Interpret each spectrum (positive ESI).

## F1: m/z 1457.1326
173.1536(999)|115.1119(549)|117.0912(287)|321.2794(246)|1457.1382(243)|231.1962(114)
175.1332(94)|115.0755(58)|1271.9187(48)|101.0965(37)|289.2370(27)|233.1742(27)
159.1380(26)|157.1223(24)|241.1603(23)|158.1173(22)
Not annotated. tR 669 s.

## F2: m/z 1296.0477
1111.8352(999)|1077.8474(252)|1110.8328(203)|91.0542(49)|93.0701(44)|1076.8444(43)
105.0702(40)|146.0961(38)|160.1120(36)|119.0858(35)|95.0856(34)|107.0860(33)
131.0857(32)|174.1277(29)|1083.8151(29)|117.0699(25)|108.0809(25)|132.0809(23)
Unknown. tR 668 s.

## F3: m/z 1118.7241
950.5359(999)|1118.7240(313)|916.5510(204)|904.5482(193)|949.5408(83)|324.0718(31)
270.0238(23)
Unknown. tR 666 s.

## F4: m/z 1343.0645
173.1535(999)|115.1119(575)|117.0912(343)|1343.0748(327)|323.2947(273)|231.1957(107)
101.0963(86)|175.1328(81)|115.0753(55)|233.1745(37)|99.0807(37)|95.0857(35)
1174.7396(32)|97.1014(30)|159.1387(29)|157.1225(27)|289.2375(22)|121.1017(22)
Not annotated. tR 673 s.

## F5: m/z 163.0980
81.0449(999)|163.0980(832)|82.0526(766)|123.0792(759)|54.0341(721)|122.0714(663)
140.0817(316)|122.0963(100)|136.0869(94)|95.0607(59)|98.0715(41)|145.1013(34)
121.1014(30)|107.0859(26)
Composition C8H11N4+; not identified further. tR 671 s.

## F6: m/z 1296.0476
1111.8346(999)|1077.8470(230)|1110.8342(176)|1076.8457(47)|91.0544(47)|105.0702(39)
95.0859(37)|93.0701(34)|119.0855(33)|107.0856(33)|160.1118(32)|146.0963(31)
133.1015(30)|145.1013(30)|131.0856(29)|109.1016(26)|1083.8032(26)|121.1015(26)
Unknown. tR 674 s.

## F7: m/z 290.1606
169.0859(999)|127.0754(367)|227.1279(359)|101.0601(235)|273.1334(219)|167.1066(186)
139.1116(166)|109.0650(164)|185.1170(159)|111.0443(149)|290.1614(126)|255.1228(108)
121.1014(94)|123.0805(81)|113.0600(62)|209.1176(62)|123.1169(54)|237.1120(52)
Composition C13H24NO6+; not identified further. tR 672 s.

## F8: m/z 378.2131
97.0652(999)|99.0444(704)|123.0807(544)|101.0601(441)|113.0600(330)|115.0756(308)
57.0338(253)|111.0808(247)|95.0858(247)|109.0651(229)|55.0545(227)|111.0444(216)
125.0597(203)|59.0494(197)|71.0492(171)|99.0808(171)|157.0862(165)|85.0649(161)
Composition C17H32NO8+; not identified further. tR 674 s.
Candidates for C17H28O8 [M+NH4]+, with the chance of each: C(OCC(COCC1CO1)(COCC1CO1)COCC1CO1)C1CO1: 0.25 | none of these: 0.75

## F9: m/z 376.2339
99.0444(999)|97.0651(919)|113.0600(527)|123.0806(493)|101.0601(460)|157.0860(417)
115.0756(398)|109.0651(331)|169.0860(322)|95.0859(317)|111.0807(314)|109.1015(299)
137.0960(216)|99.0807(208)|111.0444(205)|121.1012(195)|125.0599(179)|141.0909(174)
C18H34NO7+; most likely C18H30O7 as [M+NH4]+. No structure assigned. tR 667 s.

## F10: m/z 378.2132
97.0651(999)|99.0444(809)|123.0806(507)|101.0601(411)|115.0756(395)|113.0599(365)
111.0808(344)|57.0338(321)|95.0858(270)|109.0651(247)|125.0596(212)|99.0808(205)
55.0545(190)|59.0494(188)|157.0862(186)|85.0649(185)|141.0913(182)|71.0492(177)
Composition C17H32NO8+; not identified further. tR 666 s.
Candidates for C17H28O8 [M+NH4]+, with the chance of each: C(OCC(COCC1CO1)(COCC1CO1)COCC1CO1)C1CO1: 0.25 | none of these: 0.75

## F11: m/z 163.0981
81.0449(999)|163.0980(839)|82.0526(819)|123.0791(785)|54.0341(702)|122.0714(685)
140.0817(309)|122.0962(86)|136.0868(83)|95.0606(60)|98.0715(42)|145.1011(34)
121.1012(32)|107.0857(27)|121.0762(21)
Composition C8H11N4+; not identified further. tR 665 s.

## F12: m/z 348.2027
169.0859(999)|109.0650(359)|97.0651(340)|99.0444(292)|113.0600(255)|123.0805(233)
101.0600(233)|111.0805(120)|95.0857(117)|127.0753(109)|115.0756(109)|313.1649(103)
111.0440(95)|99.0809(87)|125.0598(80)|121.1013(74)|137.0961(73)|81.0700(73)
C16H30NO7+; most likely C16H26O7 as [M+NH4]+. No structure assigned. tR 671 s.

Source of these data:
Source given for the study: environmental samples
Instrument: Q Exactive
Preparation in this study: Seawater (200 L) filtered, acidified, solid phase extracted (PPL), eluted; analysed by LC-MS/MS in positive mode, data-dependent acquisition, Q Exactive.
Extract: solid phase extraction (PPL)
Method: positive mode, MS2 DDA, Q Exactive
Setting: pier surface seawater
Material: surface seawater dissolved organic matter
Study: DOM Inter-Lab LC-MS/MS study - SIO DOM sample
